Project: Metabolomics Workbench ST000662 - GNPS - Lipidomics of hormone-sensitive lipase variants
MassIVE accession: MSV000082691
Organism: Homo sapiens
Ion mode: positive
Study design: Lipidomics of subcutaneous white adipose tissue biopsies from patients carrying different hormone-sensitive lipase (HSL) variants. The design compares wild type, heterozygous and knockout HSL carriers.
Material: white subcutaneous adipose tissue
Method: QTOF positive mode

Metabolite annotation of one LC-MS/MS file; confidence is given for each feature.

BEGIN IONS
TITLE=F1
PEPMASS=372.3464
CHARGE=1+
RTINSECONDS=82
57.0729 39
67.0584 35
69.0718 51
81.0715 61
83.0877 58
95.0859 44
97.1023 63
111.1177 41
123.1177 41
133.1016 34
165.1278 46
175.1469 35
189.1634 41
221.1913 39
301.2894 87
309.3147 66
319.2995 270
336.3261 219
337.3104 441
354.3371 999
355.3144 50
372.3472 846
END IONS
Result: C22H46NO3+; most likely C22H45NO3 as [M+H]+. No structure assigned.
Annotated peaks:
- 95.0859 C7H11+
- 97.1023 C7H13+
- 111.1177 C8H15+
- 123.1177 C9H15+
- 165.1278 C11H17O+
- 189.1634 C14H21+
- 301.2894 C22H37+ (H9NO3 lost)
- 309.3147 C21H41O+ (CH5NO2 lost)
- 319.2995 C22H39O+ (2 H2O + NH3 lost)
- 336.3261 C22H42NO+ (2 H2O lost)
- 337.3104 C22H41O2+ (H2O + NH3 lost)
- 354.3371 C22H44NO2+ (H2O lost)
- 372.3472 C22H46NO3+ (precursor)

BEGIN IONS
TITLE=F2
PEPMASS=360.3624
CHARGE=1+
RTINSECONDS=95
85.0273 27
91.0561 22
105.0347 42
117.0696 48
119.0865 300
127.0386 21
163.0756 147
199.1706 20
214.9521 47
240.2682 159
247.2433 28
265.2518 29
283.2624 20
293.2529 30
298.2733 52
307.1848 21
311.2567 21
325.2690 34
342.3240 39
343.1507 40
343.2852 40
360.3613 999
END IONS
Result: The ion is C25H46N+.
Annotated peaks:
- 117.0696 C9H9+
- 119.0865 C9H11+
- 240.2682 C16H34N+
- 247.2433 C18H31+
- 360.3613 C25H46N+ (precursor)

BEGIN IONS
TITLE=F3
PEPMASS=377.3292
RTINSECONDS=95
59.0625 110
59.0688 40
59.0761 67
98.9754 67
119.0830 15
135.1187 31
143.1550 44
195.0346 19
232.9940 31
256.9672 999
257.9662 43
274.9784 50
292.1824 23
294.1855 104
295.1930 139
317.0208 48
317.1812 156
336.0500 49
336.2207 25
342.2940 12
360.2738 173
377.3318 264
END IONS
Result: Unassigned.

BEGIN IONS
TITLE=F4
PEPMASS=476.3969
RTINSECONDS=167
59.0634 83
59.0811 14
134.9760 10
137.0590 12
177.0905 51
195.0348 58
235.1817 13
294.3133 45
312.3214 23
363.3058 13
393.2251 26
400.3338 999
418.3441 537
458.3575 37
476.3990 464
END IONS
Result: No annotation.

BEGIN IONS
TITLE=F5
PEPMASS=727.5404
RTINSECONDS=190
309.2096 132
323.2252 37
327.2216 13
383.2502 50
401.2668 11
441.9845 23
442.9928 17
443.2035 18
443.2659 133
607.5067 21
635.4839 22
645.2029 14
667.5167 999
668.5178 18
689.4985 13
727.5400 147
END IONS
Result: No annotation.

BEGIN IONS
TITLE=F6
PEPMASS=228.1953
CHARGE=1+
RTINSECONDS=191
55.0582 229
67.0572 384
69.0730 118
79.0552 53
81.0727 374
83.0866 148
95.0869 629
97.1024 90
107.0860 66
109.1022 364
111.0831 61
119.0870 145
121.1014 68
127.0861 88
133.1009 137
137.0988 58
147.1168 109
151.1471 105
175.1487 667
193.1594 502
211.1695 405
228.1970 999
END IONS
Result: The ion is C13H26NO2+. Likely class: Fatty Acyls.
Annotated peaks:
- 79.0552 C6H7+
- 83.0866 C6H11+
- 97.1024 C7H13+
- 107.0860 C8H11+
- 109.1022 C8H13+
- 121.1014 C9H13+
- 133.1009 C10H13+ (C3H13NO2 lost)
- 147.1168 C11H15+ (C2H11NO2 lost)
- 175.1487 C13H19+ (2 H2O + NH3 lost)
- 193.1594 C13H21O+ (H2O + NH3 lost)
- 211.1695 C13H23O2+ (NH3 lost)
- 228.1970 C13H26NO2+ (precursor)

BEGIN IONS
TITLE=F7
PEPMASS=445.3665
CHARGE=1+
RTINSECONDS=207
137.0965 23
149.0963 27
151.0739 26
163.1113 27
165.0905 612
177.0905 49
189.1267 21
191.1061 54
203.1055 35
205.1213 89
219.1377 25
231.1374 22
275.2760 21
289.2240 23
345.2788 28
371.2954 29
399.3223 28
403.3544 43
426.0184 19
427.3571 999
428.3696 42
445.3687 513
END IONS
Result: The ion is C29H49O3+. Likely class: Prenol lipids.
Annotated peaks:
- 165.0905 C10H13O2+
- 177.0905 C11H13O2+
- 191.1061 C12H15O2+
- 205.1213 C13H17O2+
- 427.3571 C29H47O2+ (H2O lost)
- 445.3687 C29H49O3+ (precursor)

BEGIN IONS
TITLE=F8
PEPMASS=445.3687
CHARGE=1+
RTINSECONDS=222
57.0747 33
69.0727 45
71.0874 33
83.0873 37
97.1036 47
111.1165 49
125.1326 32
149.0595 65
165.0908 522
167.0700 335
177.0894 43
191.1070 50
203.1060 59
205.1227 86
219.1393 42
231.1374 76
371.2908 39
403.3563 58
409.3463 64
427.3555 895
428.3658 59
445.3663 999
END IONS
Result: The ion is C29H49O3+. Likely class: Prenol lipids.
Possible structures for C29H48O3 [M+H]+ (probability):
- Cc1c(C)c2c(c(C)c1O)CCC(C)(CCCC(C)CCCC(C)CCCC(C)C=O)O2 (in silico), p=0.09
- CC(C)=CCCC(C)CCCC(C)CCCC(C)(O)CCC1=C(C)C(=O)C(C)=C(C)C1=O, p=0.03
- not listed, p=0.88
Annotated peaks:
- 111.1165 C8H15+
- 149.0595 C9H9O2+
- 165.0908 C10H13O2+
- 167.0700 C9H11O3+
- 191.1070 C12H15O2+
- 203.1060 C13H15O2+
- 205.1227 C13H17O2+
- 219.1393 C14H19O2+
- 231.1374 C15H19O2+
- 403.3563 C27H47O2+ (C2H2O lost)
- 409.3463 C29H45O+ (2 H2O lost)
- 427.3555 C29H47O2+ (H2O lost)
- 445.3663 C29H49O3+ (precursor)

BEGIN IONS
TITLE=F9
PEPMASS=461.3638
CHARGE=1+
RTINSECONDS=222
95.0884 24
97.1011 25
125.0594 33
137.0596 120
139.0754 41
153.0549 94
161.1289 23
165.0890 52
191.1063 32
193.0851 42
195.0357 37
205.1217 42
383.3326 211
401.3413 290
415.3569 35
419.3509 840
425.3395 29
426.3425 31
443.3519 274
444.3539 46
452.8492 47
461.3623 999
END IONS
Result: The ion is C29H49O4+.
Annotated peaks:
- 137.0596 C8H9O2+
- 139.0754 C8H11O2+
- 153.0549 C8H9O3+
- 193.0851 C11H13O3+
- 205.1217 C13H17O2+
- 383.3326 C27H43O+ (C2H6O3 lost)
- 401.3413 C27H45O2+ (C2H4O2 lost)
- 415.3569 C28H47O2+ (CH2O2 lost)
- 419.3509 C27H47O3+ (C2H2O lost)
- 443.3519 C29H47O3+ (H2O lost)
- 461.3623 C29H49O4+ (precursor)

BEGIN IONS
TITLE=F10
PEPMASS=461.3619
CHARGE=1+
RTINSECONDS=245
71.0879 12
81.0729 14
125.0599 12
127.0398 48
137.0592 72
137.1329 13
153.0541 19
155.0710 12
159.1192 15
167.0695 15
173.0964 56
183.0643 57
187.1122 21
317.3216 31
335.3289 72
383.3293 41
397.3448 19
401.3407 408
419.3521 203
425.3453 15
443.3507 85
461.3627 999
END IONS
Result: The ion is C29H49O4+.
Annotated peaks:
- 127.0398 C6H7O3+
- 137.0592 C8H9O2+
- 153.0541 C8H9O3+
- 173.0964 C12H13O+
- 183.0643 C9H11O4+
- 187.1122 C13H15O+
- 317.3216 C23H41+
- 383.3293 C27H43O+ (C2H6O3 lost)
- 397.3448 C28H45O+ (CH2O2 + H2O lost)
- 401.3407 C27H45O2+ (C2H4O2 lost)
- 419.3521 C27H47O3+ (C2H2O lost)
- 443.3507 C29H47O3+ (H2O lost)
- 461.3627 C29H49O4+ (precursor)

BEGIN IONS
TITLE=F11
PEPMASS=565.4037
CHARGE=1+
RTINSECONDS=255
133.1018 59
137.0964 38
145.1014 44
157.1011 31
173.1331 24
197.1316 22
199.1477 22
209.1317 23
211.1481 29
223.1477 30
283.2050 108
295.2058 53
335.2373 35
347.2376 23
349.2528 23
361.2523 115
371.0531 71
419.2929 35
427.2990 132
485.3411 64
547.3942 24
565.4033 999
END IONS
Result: The ion is C40H53O2+. Likely class: Prenol lipids.
Annotated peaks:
- 133.1018 C10H13+
- 137.0964 C9H13O+
- 145.1014 C11H13+
- 157.1011 C12H13+
- 173.1331 C13H17+
- 197.1316 C15H17+
- 199.1477 C15H19+
- 209.1317 C16H17+
- 211.1481 C16H19+
- 223.1477 C17H19+
- 283.2050 C20H27O+
- 295.2058 C21H27O+
- 335.2373 C24H31O+
- 347.2376 C25H31O+
- 349.2528 C25H33O+
- 361.2523 C26H33O+
- 419.2929 C29H39O2+
- 427.2990 C31H39O+
- 485.3411 C34H45O2+ (C6H8 lost)
- 547.3942 C40H51O+ (H2O lost)
- 565.4033 C40H53O2+ (precursor)

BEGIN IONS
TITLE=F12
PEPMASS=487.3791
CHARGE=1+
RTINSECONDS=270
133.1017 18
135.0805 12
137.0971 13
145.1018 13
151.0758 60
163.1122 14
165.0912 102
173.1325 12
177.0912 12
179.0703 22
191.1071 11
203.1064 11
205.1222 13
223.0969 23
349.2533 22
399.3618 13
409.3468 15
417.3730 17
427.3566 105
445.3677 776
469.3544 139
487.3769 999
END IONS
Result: The ion is C31H51O4+.
Annotated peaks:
- 151.0758 C9H11O2+
- 165.0912 C10H13O2+
- 427.3566 C29H47O2+ (C2H4O2 lost)
- 445.3677 C29H49O3+ (C2H2O lost)
- 487.3769 C31H51O4+ (precursor)
